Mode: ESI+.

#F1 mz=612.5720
577.5370 = 27
549.0150 = 7
479.8020 = 7
422.6871 = 7
369.3530 = 100
339.2610 = 18
313.2820 = 23
311.2980 = 11
189.1270 = 8 "C13H17O+"
149.0670 = 8
147.1601 = 11
133.1130 = 6
95.0800 = 8
81.0810 = 7
Assignment: cholesteryl ester; CE 14:1; C41H70O2; [M+NH4]+. The chain is known only by its carbons and double bonds. Observed at 40.0 min.

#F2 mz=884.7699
601.6091 = 11
599.5571 = 80 "C37H75O5+"
589.5960 = 63
587.5630 = 100 "C39H73NO2+•"
585.4730 = 53 "C37H63NO4+•"
337.2310 = 11
149.1171 = 9 "C7H17O3+"
134.9740 = 10
123.0640 = 9 "C4H11O4+"
121.0610 = 14
109.0171 = 13
95.0420 = 23
93.0130 = 11
81.1111 = 24
Assignment: Ion formula C56H102NO6+; adduct and structure open. Observed at 40.2 min.

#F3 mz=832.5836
773.5641 = 37
649.5801 = 89
627.6550 = 20
575.4780 = 27 "C33H68O5P+"
573.5080 = 16
561.6420 = 16
559.4771 = 10
537.4811 = 15
535.4330 = 19 "C33H59O5+"
355.0990 = 11
299.0580 = 15
184.0741 = 100
146.9120 = 18
86.0441 = 16
Assignment: PC 40:7, C48H82NO8P, [M+H]+; phosphatidylcholine by its class-specific fragments. Observed at 40.4 min.

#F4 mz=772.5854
511.9980 = 2
369.1830 = 4
299.1030 = 4
295.0900 = 5
239.0871 = 11
226.9200 = 2
224.9671 = 8
220.9740 = 7
184.0760 = 100 "C12H10NO+"
166.8721 = 2
148.9480 = 5
124.9970 = 3
100.0990 = 6
86.1200 = 5
Assignment: Best ion formula, uncertain: C43H83NO8P+. Observed at 41.2 min.

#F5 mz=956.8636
904.5900 = 6
846.6541 = 6
818.7671 = 6
717.7241 = 10 "C52H93+"
716.7671 = 6
565.2000 = 7
504.5060 = 5
317.3681 = 5
264.0610 = 6
184.1250 = 8
128.0280 = 5
103.0920 = 10
102.0331 = 100
84.9461 = 5
Assignment: Ion formula C61H114NO6+; adduct and structure open. Observed at 41.3 min.

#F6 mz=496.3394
479.1660 = 2
478.3700 = 17
440.2770 = 11 "C20H43NO7P+ (C4H8 lost)"
439.2590 = 2
419.2600 = 3
384.0421 = 4
383.1431 = 3
327.9230 = 2
313.2001 = 2
283.2660 = 1
258.0131 = 2
184.0750 = 100 "C12H10NO+"
86.0810 = 6
60.0350 = 2
Assignment: Ion formula C24H51NO7P+; adduct and structure open. Likely class: Glycerophospholipids. Observed at 42.3 min.

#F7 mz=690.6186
583.1880 = 8
551.0430 = 26
523.7520 = 6
508.8820 = 11
481.9500 = 5
466.7540 = 14
424.8881 = 8
382.8590 = 8
370.2660 = 22
369.3510 = 100 "C27H45+"
355.0790 = 8
161.0920 = 11
147.0371 = 11
135.0470 = 8
Assignment: Fragments are those of a cholesteryl ester. Mass fits CE 20:4, C47H76O2, as [M+NH4]+. Observed at 43.1 min.

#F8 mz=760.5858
186.0380 = 10
185.0231 = 24
184.0370 = 100 "C4H11NO5P+"
125.0070 = 2
86.9240 = 1
86.0490 = 3
Assignment: Ion formula C42H83NO8P+; adduct and structure open. Likely class: Glycerophospholipids. Observed at 43.9 min.

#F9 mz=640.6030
623.0760 = 13
622.6171 = 14
605.7261 = 19
605.3441 = 9
504.0440 = 10
474.9201 = 11
369.3490 = 100
341.3760 = 19 "C23H49O+"
339.3121 = 12
311.3720 = 19
233.2151 = 9
173.1140 = 12
161.0720 = 9
147.0041 = 17
Assignment: CE 16:1, C43H74O2, [M+NH4]+; cholesteryl ester by its class-specific fragments. Observed at 44.0 min.

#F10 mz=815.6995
758.2631 = 6
634.6671 = 8
563.4911 = 4 "C31H68N2O4P+"
556.8650 = 5
552.9980 = 9
546.0260 = 4
510.9271 = 6
468.6761 = 8
459.2251 = 4
272.7390 = 5
201.1180 = 4
186.0341 = 7
185.1560 = 25
184.0721 = 100 "C5H15NO4P+"
Assignment: Lipid: SM 42:1;O2 (C47H95N2O6P, [M+H]+). Observed at 44.0 min.

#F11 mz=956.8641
659.6150 = 95 "C40H83O6+"
658.2111 = 11
657.6390 = 100 "C41H85O5+"
631.6750 = 25 "C44H87O+"
629.6420 = 41
629.2130 = 14
603.7170 = 20
603.3810 = 29
601.6140 = 32
594.9111 = 10
339.1360 = 11
265.2590 = 10
109.0400 = 10
95.0931 = 24
Assignment: Ion formula C61H114NO6+; adduct and structure open. Observed at 44.7 min.

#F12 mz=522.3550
504.3000 = 30
493.2380 = 3
429.2340 = 5
359.0520 = 8
224.2281 = 5
209.2140 = 5
184.0730 = 100 "C5H15NO4P+"
167.0381 = 4
149.0270 = 4
103.1011 = 3
102.0961 = 9
94.8960 = 4
87.9730 = 4
80.9920 = 3
Assignment: Ion formula C26H53NO7P+; adduct and structure open. Likely class: Glycerophospholipids. Observed at 45.5 min.

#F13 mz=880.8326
609.6520 = 63 "C41H85O2+"
608.6230 = 56
607.5510 = 10
581.5900 = 85
580.5660 = 100 "C37H74NO3+"
579.5991 = 18
552.6451 = 5
250.2880 = 4
239.2151 = 4
109.0630 = 7
97.1290 = 6
95.1210 = 10
82.9731 = 6
80.9190 = 6
Assignment: Ion formula C55H110NO6+; adduct and structure open. Observed at 45.9 min.

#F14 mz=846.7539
603.6180 = 9
601.6380 = 27
575.5400 = 69 "C38H71O3+"
573.6150 = 80
551.4841 = 11
549.9951 = 12
549.4841 = 100 "C35H65O4+"
547.5311 = 55
237.1690 = 9 "C11H25O5+"
228.1571 = 10
184.1130 = 15
123.1601 = 17
95.1090 = 17
85.9680 = 10
Assignment: Ion formula C53H100NO6+; adduct and structure open. Observed at 46.0 min.

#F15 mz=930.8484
859.9601 = 13
757.2870 = 10
692.3280 = 11
654.3890 = 14
631.5890 = 100 "C41H77NO3+•"
603.5901 = 20
574.2020 = 11
514.5170 = 11 "C32H68NO3+"
478.3170 = 12
428.2760 = 10
151.1041 = 11
121.0440 = 21
102.1031 = 21
81.0690 = 26 "C6H9+"
Assignment: Ion formula C59H112NO6+; adduct and structure open. Likely class: Glycerolipids. Observed at 46.2 min.

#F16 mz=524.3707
506.4301 = 20
448.1631 = 4
429.1660 = 3
378.6750 = 3
358.8181 = 7
237.1661 = 3
184.0730 = 100 "C5H15NO4P+"
177.1131 = 3
104.1340 = 45
97.0830 = 3
89.1090 = 3
85.9910 = 7
71.0320 = 5
59.9711 = 3
Assignment: Ion formula C26H55NO7P+; adduct and structure open. Observed at 46.7 min.

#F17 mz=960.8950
943.9771 = 10
688.0710 = 17
687.6520 = 100 "C45H85NO3+•"
661.6100 = 99 "C43H81O4+"
659.6721 = 14
578.7790 = 10
577.6000 = 99
349.3061 = 15
239.0170 = 7
123.0350 = 7
109.0240 = 14
102.0810 = 40
95.0850 = 22 "C7H11+"
80.8980 = 10
Assignment: Ion formula C61H118NO6+; adduct and structure open. Observed at 46.7 min.

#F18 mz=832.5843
773.5311 = 39 "C45H76NO7P+•"
650.1901 = 7
649.6381 = 76
429.2461 = 8
414.9890 = 9
358.9530 = 13
355.0840 = 51
341.3170 = 8
299.0390 = 14
239.0420 = 10
184.0730 = 100 "C5H15NO4P+"
149.0681 = 7
146.9021 = 15
86.0560 = 16
Assignment: Lipid: PC 40:7 (C48H82NO8P, [M+H]+). Observed at 46.8 min.

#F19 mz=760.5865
616.2831 = 1
613.2261 = 1
611.5130 = 2
361.1050 = 1
312.8100 = 1
299.2870 = 2
241.1271 = 1
187.0141 = 1
186.0880 = 9 "C5H17NO4P+"
185.1341 = 23
184.0730 = 100 "C5H15NO4P+"
124.9871 = 1
121.1500 = 1
86.0960 = 4
Assignment: phosphatidylcholine; PC 34:1; C42H82NO8P; [M+H]+. Observed at 47.1 min.

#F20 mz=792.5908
775.6420 = 3
651.5101 = 12 "C39H72O5P+"
521.4490 = 3
496.0211 = 3
376.2811 = 4
315.3600 = 34
314.3730 = 8
264.0610 = 7
252.2250 = 5
185.0431 = 3
184.0730 = 100 "C5H15NO4P+"
102.0710 = 4
86.1050 = 3
74.0620 = 3
Assignment: ether phosphatidylcholine; PC O-38:6; C46H82NO7P; [M+H]+. Observed at 50.8 min.

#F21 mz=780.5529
727.8970 = 2
721.5840 = 22
679.7090 = 4
597.4980 = 32 "C36H70O4P+"
575.6151 = 16
549.5181 = 2
526.8760 = 2
478.4900 = 3
294.3241 = 4
184.0730 = 100 "C5H15NO4P+"
146.9901 = 21
102.0920 = 7 "C5H12NO+"
88.0150 = 5
86.0640 = 13
Assignment: phosphatidylcholine; PC 36:5; C44H78NO8P; [M+H]+. Sum composition; the individual chains are not resolved. Observed at 51.3 min.

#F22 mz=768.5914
768.5820 = 14 "C44H83NO7P+ precursor"
627.4951 = 14
626.1430 = 3
551.6150 = 2
515.9270 = 2
509.4680 = 3
341.1501 = 5 "C17H26O5P+"
185.2240 = 2
184.0730 = 100 "C5H15NO4P+"
149.1591 = 2
119.0700 = 2
104.1310 = 3
85.1140 = 3
81.0150 = 2
Assignment: ether phosphatidylcholine; PC O-36:4; C44H82NO7P; [M+H]+. Observed at 53.4 min.

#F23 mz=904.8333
869.1230 = 13
725.4490 = 11
628.6191 = 7
627.5840 = 38
626.9551 = 10
607.6500 = 11
605.6071 = 100
604.7090 = 13
603.5311 = 78 "C39H71O4+"
602.5400 = 10
325.1810 = 8
189.0590 = 7
183.8341 = 10
95.1140 = 8
Assignment: Ion formula C57H110NO6+; adduct and structure open. Observed at 54.1 min.

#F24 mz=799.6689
781.7061 = 7
725.2370 = 4
712.5610 = 3
675.5930 = 3
620.7541 = 3
534.8120 = 3
525.4870 = 3
446.4050 = 4
256.0390 = 3
230.1280 = 3
185.0950 = 15 "C13H13O+"
184.0750 = 100 "C12H10NO+"
86.0081 = 8
68.9750 = 3
Assignment: [M+H]+ of SM 41:2;O2, C46H91N2O6P. Observed at 55.7 min.

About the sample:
Species: Homo sapiens
Instrument: Orbitrap Eclipse
Preparation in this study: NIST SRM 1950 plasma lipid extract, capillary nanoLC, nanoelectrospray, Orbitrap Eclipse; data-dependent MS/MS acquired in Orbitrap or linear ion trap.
Method: MS/MS in quadrupole linear ion trap
Material: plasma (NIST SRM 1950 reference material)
Project: Maximizing MS/MS Acquisition for Lipidomics Using Capillary Separation and Orbitrap Tribrid Mass Spectrometer
